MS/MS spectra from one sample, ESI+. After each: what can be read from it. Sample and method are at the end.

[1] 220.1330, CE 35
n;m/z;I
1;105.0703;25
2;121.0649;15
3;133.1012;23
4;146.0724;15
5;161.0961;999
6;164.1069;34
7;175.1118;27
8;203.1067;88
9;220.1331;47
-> Ion formula C13H18NO2+; adduct and structure open. (p = 0.98). tR 3.2 min.
Assigned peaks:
220.1331 C13H18NO2+ precursor
203.1067 C13H15O2+ (loss of NH3)
161.0961 C11H13O+ (loss of C2H5NO)

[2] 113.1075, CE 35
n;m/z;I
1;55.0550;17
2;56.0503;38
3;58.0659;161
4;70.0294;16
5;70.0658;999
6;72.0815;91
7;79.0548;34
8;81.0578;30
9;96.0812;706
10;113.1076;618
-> Ion C6H13N2+, likely [M+H]+ of C6H12N2; structure open. (p = 0.96). tR 3.9 min.
Assigned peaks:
113.1076 C6H13N2+ precursor
96.0812 C6H10N+ (loss of NH3)
72.0815 C4H10N+ (loss of C2H3N)
70.0658 C4H8N+ (loss of C2H5N)
58.0659 C3H8N+ (loss of C3H5N)

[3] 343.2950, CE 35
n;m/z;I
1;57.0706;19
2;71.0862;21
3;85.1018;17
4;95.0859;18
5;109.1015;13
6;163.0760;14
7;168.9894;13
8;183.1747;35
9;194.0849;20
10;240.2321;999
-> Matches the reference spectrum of Lauramidopropyl betaine. Formula C19H39N2O3, ion [M]+, structure CCCCCCCCCCCC(=O)NCCC[N+](C)(C)CC(=O)O. The spectrum does not place double bonds or branches. tR 3.6 min.
Assigned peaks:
240.2321 C15H30NO+
109.1015 C8H13+
95.0859 C7H11+
85.1018 C6H13+
71.0862 C5H11+
57.0706 C4H9+

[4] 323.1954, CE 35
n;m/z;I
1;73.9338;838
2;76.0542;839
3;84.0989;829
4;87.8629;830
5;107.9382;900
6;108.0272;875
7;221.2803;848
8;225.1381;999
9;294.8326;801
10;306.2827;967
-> Unknown. tR 3.4 min.

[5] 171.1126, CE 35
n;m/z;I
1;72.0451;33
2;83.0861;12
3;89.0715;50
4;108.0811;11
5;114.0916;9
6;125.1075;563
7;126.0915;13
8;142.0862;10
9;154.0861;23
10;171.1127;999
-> Ion formula C8H15N2O2+; adduct and structure open. (p = 0.99). tR 3.7 min.
Assigned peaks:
171.1127 C8H15N2O2+ precursor
154.0861 C8H12NO2+ (loss of NH3)
125.1075 C7H13N2+ (loss of CH2O2)
89.0715 C3H9N2O+ (loss of C5H6O)
72.0451 C3H6NO+ (loss of C5H9NO)

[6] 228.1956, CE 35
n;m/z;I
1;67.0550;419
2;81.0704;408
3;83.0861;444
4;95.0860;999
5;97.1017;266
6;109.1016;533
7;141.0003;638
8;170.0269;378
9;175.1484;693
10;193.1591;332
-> Ion formula C13H26NO2+; adduct and structure open. (p = 1.00). tR 3.3 min.
Assigned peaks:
193.1591 C13H21O+ (loss of H2O + NH3)
175.1484 C13H19+ (loss of 2 H2O + NH3)
109.1016 C8H13+
97.1017 C7H13+
95.0860 C7H11+
83.0861 C6H11+
81.0704 C6H9+
67.0550 C5H7+

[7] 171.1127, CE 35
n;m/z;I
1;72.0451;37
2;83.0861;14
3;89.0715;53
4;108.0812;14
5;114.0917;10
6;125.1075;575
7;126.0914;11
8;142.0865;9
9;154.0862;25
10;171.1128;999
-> Ion formula C8H15N2O2+; adduct and structure open. (p = 0.99). tR 3.5 min.
Assigned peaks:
171.1128 C8H15N2O2+ precursor
154.0862 C8H12NO2+ (loss of NH3)
125.1075 C7H13N2+ (loss of CH2O2)
89.0715 C3H9N2O+ (loss of C5H6O)
72.0451 C3H6NO+ (loss of C5H9NO)

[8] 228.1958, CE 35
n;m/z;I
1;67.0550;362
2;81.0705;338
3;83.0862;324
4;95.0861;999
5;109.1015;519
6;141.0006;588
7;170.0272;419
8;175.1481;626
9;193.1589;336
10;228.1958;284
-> Ion formula C13H26NO2+; adduct and structure open. (p = 1.00). tR 3.1 min.
Assigned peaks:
228.1958 C13H26NO2+ precursor
193.1589 C13H21O+ (loss of H2O + NH3)
175.1481 C13H19+ (loss of 2 H2O + NH3)
109.1015 C8H13+
95.0861 C7H11+
83.0862 C6H11+
81.0705 C6H9+
67.0550 C5H7+

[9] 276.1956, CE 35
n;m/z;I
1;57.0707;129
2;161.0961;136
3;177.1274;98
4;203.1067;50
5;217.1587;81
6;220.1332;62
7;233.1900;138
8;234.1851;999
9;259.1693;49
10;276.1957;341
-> Ion formula C17H26NO2+; adduct and structure open. (p = 0.93). tR 3.9 min.
Assigned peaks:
276.1957 C17H26NO2+ precursor
259.1693 C17H23O2+ (loss of NH3)
234.1851 C15H24NO+ (loss of C2H2O)
233.1900 C16H25O+ (loss of HNCO)
220.1332 C13H18NO2+ (loss of C4H8)
217.1587 C15H21O+ (loss of C2H5NO)
203.1067 C13H15O2+ (loss of C4H11N)
177.1274 C12H17O+ (loss of C5H9NO)
161.0961 C11H13O+
57.0707 C4H9+

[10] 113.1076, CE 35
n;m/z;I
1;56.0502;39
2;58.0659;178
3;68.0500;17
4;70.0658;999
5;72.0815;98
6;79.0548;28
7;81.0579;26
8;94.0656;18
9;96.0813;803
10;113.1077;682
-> Ion C6H13N2+, likely [M+H]+ of C6H12N2; structure open. (p = 0.96). tR 3.7 min.
Assigned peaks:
113.1077 C6H13N2+ precursor
96.0813 C6H10N+ (loss of NH3)
72.0815 C4H10N+ (loss of C2H3N)
70.0658 C4H8N+ (loss of C2H5N)
58.0659 C3H8N+ (loss of C3H5N)

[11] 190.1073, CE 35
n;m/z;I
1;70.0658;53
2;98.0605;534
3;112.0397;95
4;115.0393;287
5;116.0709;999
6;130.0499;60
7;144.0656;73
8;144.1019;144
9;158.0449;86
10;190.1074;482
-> Ion formula C8H16NO4+; adduct and structure open. (p = 1.00). tR 3.4 min.
Assigned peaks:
190.1074 C8H16NO4+ precursor
144.1019 C7H14NO2+ (loss of CH2O2)
144.0656 C6H10NO3+ (loss of C2H6O)
130.0499 C5H8NO3+ (loss of C3H8O)
116.0709 C5H10NO2+ (loss of C3H6O2)
115.0393 C5H7O3+ (loss of C3H9NO)
112.0397 C5H6NO2+ (loss of C3H10O2)
98.0605 C5H8NO+ (loss of C3H8O3)
70.0658 C4H8N+

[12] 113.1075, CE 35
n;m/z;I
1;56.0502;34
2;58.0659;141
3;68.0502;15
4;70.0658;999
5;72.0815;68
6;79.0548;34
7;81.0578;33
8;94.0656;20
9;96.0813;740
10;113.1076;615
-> Ion C6H13N2+, likely [M+H]+ of C6H12N2; structure open. (p = 0.96). tR 3.5 min.
Assigned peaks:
113.1076 C6H13N2+ precursor
96.0813 C6H10N+ (loss of NH3)
72.0815 C4H10N+ (loss of C2H3N)
70.0658 C4H8N+ (loss of C2H5N)
58.0659 C3H8N+ (loss of C3H5N)

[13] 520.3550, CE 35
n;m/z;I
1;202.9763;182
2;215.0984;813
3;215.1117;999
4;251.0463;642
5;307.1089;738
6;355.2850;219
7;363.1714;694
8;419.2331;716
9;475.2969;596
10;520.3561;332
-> Unassigned. tR 3.1 min.

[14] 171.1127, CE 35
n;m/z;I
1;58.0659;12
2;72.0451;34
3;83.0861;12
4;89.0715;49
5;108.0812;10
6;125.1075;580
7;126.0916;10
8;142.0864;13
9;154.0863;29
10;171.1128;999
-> Ion C8H15N2O2+, likely [M+H]+ of C8H14N2O2; structure open. Likely class: Carboxylic acids and derivatives. (p = 0.85). tR 3.2 min.
Assigned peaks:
171.1128 C8H15N2O2+ precursor
154.0863 C8H12NO2+ (loss of NH3)
125.1075 C7H13N2+ (loss of CH2O2)
89.0715 C3H9N2O+ (loss of C5H6O)
72.0451 C3H6NO+ (loss of C5H9NO)

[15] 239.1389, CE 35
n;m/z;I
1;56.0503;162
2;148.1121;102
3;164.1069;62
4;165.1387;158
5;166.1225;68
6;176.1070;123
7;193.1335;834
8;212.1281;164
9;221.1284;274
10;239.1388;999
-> Ion formula C12H19N2O3+; adduct and structure open. Likely class: Carboxylic acids and derivatives. (p = 0.98). tR 3.8 min.
Assigned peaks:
239.1388 C12H19N2O3+ precursor
221.1284 C12H17N2O2+ (loss of H2O)
212.1281 C11H18NO3+ (loss of HCN)
193.1335 C11H17N2O+ (loss of CH2O2)
176.1070 C11H14NO+ (loss of CH5NO2)
166.1225 C10H16NO+ (loss of C2H3NO2)
165.1387 C10H17N2+ (loss of C2H2O3)
164.1069 C10H14NO+ (loss of C2H5NO2)
148.1121 C10H14N+ (loss of C2H5NO3)
56.0503 C3H6N+

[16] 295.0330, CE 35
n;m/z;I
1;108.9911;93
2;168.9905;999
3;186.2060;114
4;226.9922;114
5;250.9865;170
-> Unassigned. tR 3.2 min.

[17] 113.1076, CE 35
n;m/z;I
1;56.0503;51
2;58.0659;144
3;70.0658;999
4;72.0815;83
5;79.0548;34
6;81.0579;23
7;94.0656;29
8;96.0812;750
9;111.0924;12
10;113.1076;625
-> Ion C6H13N2+, likely [M+H]+ of C6H12N2; structure open. (p = 0.96). tR 3.4 min.
Assigned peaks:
113.1076 C6H13N2+ precursor
96.0812 C6H10N+ (loss of NH3)
72.0815 C4H10N+ (loss of C2H3N)
70.0658 C4H8N+ (loss of C2H5N)
58.0659 C3H8N+ (loss of C3H5N)
56.0503 C3H6N+ (loss of C3H7N)

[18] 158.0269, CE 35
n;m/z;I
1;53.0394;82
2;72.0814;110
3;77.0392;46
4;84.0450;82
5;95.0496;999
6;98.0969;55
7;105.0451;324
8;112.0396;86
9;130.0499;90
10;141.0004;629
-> Benzenesulfonamide, C6H7NO2S, [M+H]+, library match (level 2). SMILES N=S(=O)(O)c1ccccc1. tR 3.8 min.
Assigned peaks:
141.0004 C6H5O2S+ (loss of NH3)
95.0496 C6H7O+ (loss of HNOS)
77.0392 C6H5+ phenyl
53.0394 C4H5+

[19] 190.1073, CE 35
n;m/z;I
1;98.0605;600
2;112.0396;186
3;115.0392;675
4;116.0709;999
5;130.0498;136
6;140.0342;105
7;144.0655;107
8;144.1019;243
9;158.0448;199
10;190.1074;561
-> Ion formula C8H16NO4+; adduct and structure open. Likely class: Carboxylic acids and derivatives. (p = 1.00). tR 3.8 min.
Assigned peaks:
190.1074 C8H16NO4+ precursor
144.1019 C7H14NO2+ (loss of CH2O2)
144.0655 C6H10NO3+ (loss of C2H6O)
130.0498 C5H8NO3+ (loss of C3H8O)
116.0709 C5H10NO2+ (loss of C3H6O2)
115.0392 C5H7O3+ (loss of C3H9NO)
112.0396 C5H6NO2+ (loss of C3H10O2)
98.0605 C5H8NO+ (loss of C3H8O3)

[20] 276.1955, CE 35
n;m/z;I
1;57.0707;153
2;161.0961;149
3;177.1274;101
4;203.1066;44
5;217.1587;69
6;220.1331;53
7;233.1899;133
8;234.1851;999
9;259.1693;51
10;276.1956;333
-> Ion formula C17H26NO2+; adduct and structure open. (p = 0.93). tR 3.7 min.
Candidates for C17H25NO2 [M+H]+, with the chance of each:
CC(C)(C)c1cc(C2CC(=O)N2)cc(C(C)(C)C)c1O (in silico): 0.10
3-(3,5-ditert-butyl-2-hydroxyphenyl)prop-2-enamide, CC(C)(C)c1cc(C=CC(N)=O)c(O)c(C(C)(C)C)c1: 0.03
none of these: 0.87
Assigned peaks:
276.1956 C17H26NO2+ precursor
259.1693 C17H23O2+ (loss of NH3)
234.1851 C15H24NO+ (loss of C2H2O)
233.1899 C16H25O+ (loss of HNCO)
220.1331 C13H18NO2+ (loss of C4H8)
217.1587 C15H21O+ (loss of C2H5NO)
203.1066 C13H15O2+ (loss of C4H11N)
177.1274 C12H17O+ (loss of C5H9NO)
161.0961 C11H13O+
57.0707 C4H9+

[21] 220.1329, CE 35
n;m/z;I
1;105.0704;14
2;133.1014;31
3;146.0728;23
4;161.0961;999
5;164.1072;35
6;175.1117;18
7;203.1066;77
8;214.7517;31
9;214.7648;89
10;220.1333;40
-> Ion formula C13H18NO2+; adduct and structure open. (p = 0.98). tR 3.4 min.
Assigned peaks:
220.1333 C13H18NO2+ precursor
203.1066 C13H15O2+ (loss of NH3)
161.0961 C11H13O+ (loss of C2H5NO)

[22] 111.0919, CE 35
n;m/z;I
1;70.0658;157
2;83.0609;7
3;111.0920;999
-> Ion formula C6H11N2+; adduct and structure open. (p = 1.00). tR 3.8 min.
Assigned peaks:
111.0920 C6H11N2+ precursor
83.0609 C4H7N2+ (loss of C2H4)
70.0658 C4H8N+ (loss of C2H3N)

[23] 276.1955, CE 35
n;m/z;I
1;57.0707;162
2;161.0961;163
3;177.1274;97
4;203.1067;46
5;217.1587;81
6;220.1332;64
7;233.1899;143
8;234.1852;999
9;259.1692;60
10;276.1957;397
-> Ion formula C17H26NO2+; adduct and structure open. (p = 0.93). tR 3.5 min.
Assigned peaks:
276.1957 C17H26NO2+ precursor
259.1692 C17H23O2+ (loss of NH3)
234.1852 C15H24NO+ (loss of C2H2O)
233.1899 C16H25O+ (loss of HNCO)
220.1332 C13H18NO2+ (loss of C4H8)
217.1587 C15H21O+ (loss of C2H5NO)
203.1067 C13H15O2+ (loss of C4H11N)
177.1274 C12H17O+ (loss of C5H9NO)
161.0961 C11H13O+
57.0707 C4H9+

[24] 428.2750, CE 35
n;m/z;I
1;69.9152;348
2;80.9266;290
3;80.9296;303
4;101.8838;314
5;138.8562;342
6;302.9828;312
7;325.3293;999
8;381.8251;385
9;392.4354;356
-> Not annotated. tR 3.4 min.

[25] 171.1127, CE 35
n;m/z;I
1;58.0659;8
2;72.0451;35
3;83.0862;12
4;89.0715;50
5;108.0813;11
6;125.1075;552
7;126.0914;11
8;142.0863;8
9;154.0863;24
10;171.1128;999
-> Ion formula C8H15N2O2+; adduct and structure open. (p = 0.99). tR 3.4 min.
Assigned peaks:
171.1128 C8H15N2O2+ precursor
154.0863 C8H12NO2+ (loss of NH3)
125.1075 C7H13N2+ (loss of CH2O2)
89.0715 C3H9N2O+ (loss of C5H6O)
72.0451 C3H6NO+ (loss of C5H9NO)

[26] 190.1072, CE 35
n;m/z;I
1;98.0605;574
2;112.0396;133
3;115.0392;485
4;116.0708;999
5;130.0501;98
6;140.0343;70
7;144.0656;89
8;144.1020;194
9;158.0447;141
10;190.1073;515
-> Ion formula C8H16NO4+; adduct and structure open. Likely class: Carboxylic acids and derivatives. (p = 1.00). tR 3.6 min.
Assigned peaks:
190.1073 C8H16NO4+ precursor
144.1020 C7H14NO2+ (loss of CH2O2)
144.0656 C6H10NO3+ (loss of C2H6O)
130.0501 C5H8NO3+ (loss of C3H8O)
116.0708 C5H10NO2+ (loss of C3H6O2)
115.0392 C5H7O3+ (loss of C3H9NO)
112.0396 C5H6NO2+ (loss of C3H10O2)
98.0605 C5H8NO+ (loss of C3H8O3)

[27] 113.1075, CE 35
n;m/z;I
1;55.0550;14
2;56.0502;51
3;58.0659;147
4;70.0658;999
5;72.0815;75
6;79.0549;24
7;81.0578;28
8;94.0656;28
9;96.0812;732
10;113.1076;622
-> Ion C6H13N2+, likely [M+H]+ of C6H12N2; structure open. (p = 0.96). tR 3.2 min.
Assigned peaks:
113.1076 C6H13N2+ precursor
96.0812 C6H10N+ (loss of NH3)
72.0815 C4H10N+ (loss of C2H3N)
70.0658 C4H8N+ (loss of C2H5N)
58.0659 C3H8N+ (loss of C3H5N)
56.0502 C3H6N+ (loss of C3H7N)

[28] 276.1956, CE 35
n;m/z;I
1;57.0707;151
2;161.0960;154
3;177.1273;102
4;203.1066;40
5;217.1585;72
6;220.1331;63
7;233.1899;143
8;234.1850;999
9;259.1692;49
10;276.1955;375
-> Ion formula C17H26NO2+; adduct and structure open. (p = 0.93). tR 3.2 min.
Candidates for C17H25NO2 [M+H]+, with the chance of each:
CC(C)(C)c1cc(C2CC(=O)N2)cc(C(C)(C)C)c1O (in silico): 0.10
3-(3,5-ditert-butyl-2-hydroxyphenyl)prop-2-enamide, CC(C)(C)c1cc(C=CC(N)=O)c(O)c(C(C)(C)C)c1: 0.03
none of these: 0.87
Assigned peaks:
276.1955 C17H26NO2+ precursor
259.1692 C17H23O2+ (loss of NH3)
234.1850 C15H24NO+ (loss of C2H2O)
233.1899 C16H25O+ (loss of HNCO)
220.1331 C13H18NO2+ (loss of C4H8)
217.1585 C15H21O+ (loss of C2H5NO)
203.1066 C13H15O2+ (loss of C4H11N)
177.1273 C12H17O+ (loss of C5H9NO)
161.0960 C11H13O+
57.0707 C4H9+

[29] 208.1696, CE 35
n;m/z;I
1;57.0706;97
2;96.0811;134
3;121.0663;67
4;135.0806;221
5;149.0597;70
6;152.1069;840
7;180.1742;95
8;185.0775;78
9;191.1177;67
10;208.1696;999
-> Ion formula C13H22NO+; adduct and structure open. (p = 0.98). tR 3.8 min.
Candidates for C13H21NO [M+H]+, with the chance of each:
4-[2-(tert-butylamino)ethyl]-2-methylphenol, Cc1cc(CCNC(C)(C)C)ccc1O: 0.10
4-[3-(tert-butylamino)propyl]phenol, CC(C)(C)NCCCc1ccc(O)cc1: 0.06
none of these: 0.84
Assigned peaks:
208.1696 C13H22NO+ precursor
180.1742 C12H22N+ (loss of CO)
152.1069 C9H14NO+ (loss of C4H8)
135.0806 C9H11O+ (loss of C4H11N)
96.0811 C6H10N+
57.0706 C4H9+

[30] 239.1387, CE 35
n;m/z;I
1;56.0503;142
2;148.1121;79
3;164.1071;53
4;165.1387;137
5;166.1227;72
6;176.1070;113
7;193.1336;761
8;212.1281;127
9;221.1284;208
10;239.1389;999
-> Ion formula C12H19N2O3+; adduct and structure open. Likely class: Carboxylic acids and derivatives. (p = 0.98). tR 3.4 min.
Assigned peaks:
239.1389 C12H19N2O3+ precursor
221.1284 C12H17N2O2+ (loss of H2O)
212.1281 C11H18NO3+ (loss of HCN)
193.1336 C11H17N2O+ (loss of CH2O2)
176.1070 C11H14NO+ (loss of CH5NO2)
166.1227 C10H16NO+ (loss of C2H3NO2)
165.1387 C10H17N2+ (loss of C2H2O3)
164.1071 C10H14NO+ (loss of C2H5NO2)
148.1121 C10H14N+ (loss of C2H5NO3)
56.0503 C3H6N+

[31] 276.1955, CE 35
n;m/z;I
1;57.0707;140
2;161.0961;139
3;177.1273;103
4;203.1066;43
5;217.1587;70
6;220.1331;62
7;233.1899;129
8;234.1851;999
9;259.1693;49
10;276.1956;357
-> Ion formula C17H26NO2+; adduct and structure open. (p = 0.93). tR 3.3 min.
Candidates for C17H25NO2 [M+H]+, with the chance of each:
CC(C)(C)c1cc(C2CC(=O)N2)cc(C(C)(C)C)c1O (in silico): 0.10
3-(3,5-ditert-butyl-2-hydroxyphenyl)prop-2-enamide, CC(C)(C)c1cc(C=CC(N)=O)c(O)c(C(C)(C)C)c1: 0.03
none of these: 0.87
Assigned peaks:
276.1956 C17H26NO2+ precursor
259.1693 C17H23O2+ (loss of NH3)
234.1851 C15H24NO+ (loss of C2H2O)
233.1899 C16H25O+ (loss of HNCO)
220.1331 C13H18NO2+ (loss of C4H8)
217.1587 C15H21O+ (loss of C2H5NO)
203.1066 C13H15O2+ (loss of C4H11N)
177.1273 C12H17O+ (loss of C5H9NO)
161.0961 C11H13O+
57.0707 C4H9+

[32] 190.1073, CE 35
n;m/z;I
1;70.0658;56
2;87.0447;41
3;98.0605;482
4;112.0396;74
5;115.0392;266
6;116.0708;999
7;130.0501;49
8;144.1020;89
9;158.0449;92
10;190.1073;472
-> Ion formula C8H16NO4+; adduct and structure open. (p = 1.00). tR 3.2 min.
Assigned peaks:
190.1073 C8H16NO4+ precursor
144.1020 C7H14NO2+ (loss of CH2O2)
130.0501 C5H8NO3+ (loss of C3H8O)
116.0708 C5H10NO2+ (loss of C3H6O2)
115.0392 C5H7O3+ (loss of C3H9NO)
112.0396 C5H6NO2+ (loss of C3H10O2)
98.0605 C5H8NO+ (loss of C3H8O3)
87.0447 C4H7O2+
70.0658 C4H8N+

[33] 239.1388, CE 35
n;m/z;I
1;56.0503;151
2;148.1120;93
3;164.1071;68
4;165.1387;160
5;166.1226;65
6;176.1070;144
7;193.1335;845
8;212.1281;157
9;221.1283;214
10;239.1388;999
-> Ion formula C12H19N2O3+; adduct and structure open. Likely class: Carboxylic acids and derivatives. (p = 0.98). tR 3.6 min.
Assigned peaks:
239.1388 C12H19N2O3+ precursor
221.1283 C12H17N2O2+ (loss of H2O)
212.1281 C11H18NO3+ (loss of HCN)
193.1335 C11H17N2O+ (loss of CH2O2)
176.1070 C11H14NO+ (loss of CH5NO2)
166.1226 C10H16NO+ (loss of C2H3NO2)
165.1387 C10H17N2+ (loss of C2H2O3)
164.1071 C10H14NO+ (loss of C2H5NO2)
148.1120 C10H14N+ (loss of C2H5NO3)
56.0503 C3H6N+

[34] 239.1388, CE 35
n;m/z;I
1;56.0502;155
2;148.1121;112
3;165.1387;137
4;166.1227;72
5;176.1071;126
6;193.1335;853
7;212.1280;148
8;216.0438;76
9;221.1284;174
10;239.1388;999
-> Ion formula C12H19N2O3+; adduct and structure open. Likely class: Carboxylic acids and derivatives. (p = 0.98). tR 3.2 min.
Assigned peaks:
239.1388 C12H19N2O3+ precursor
221.1284 C12H17N2O2+ (loss of H2O)
212.1280 C11H18NO3+ (loss of HCN)
193.1335 C11H17N2O+ (loss of CH2O2)
176.1071 C11H14NO+ (loss of CH5NO2)
166.1227 C10H16NO+ (loss of C2H3NO2)
165.1387 C10H17N2+ (loss of C2H2O3)
148.1121 C10H14N+ (loss of C2H5NO3)
56.0502 C3H6N+

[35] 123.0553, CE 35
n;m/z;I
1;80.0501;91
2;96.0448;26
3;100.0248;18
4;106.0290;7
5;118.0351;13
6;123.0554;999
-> C6H6N2O, seen as [M+H]+; assigned to Nicotinamide, NC(=O)c1cccnc1. Likely class: Pyridines and derivatives. (p = 0.90). tR 3.2 min.
Candidates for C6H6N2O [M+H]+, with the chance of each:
Nicotinamide, NC(=O)c1cccnc1: 0.90
Isonicotinamide, NC(=O)c1ccncc1: 0.04
none of these: 0.06
Assigned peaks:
123.0554 C6H7N2O+ precursor
106.0290 C6H4NO+ (loss of NH3)
96.0448 C5H6NO+ (loss of HCN)
80.0501 C5H6N+ (loss of HNCO)

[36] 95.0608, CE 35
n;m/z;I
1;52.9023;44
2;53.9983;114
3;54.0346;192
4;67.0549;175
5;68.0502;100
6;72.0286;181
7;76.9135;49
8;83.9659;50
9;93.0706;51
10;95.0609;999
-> Unassigned. tR 3.3 min.

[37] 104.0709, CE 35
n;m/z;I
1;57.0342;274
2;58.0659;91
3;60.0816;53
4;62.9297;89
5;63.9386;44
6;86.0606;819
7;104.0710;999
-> Ion formula C4H10NO2+; adduct and structure open. May be an in-source fragment. (p = 1.00). tR 3.1 min.
Assigned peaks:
104.0710 C4H10NO2+ precursor
86.0606 C4H8NO+ (loss of H2O)
60.0816 C3H10N+ (loss of CO2)
58.0659 C3H8N+ (loss of CH2O2)
57.0342 C3H5O+ (loss of CH5NO)

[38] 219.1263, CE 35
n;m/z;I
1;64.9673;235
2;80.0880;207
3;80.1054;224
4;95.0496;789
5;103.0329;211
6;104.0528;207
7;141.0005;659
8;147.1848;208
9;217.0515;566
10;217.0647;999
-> No confident match or formula. tR 3.6 min.

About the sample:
MS platform: Q Exactive
Run type: standard
Material: standard mix of compounds in water
Method: HILIC positive mode DDA
Run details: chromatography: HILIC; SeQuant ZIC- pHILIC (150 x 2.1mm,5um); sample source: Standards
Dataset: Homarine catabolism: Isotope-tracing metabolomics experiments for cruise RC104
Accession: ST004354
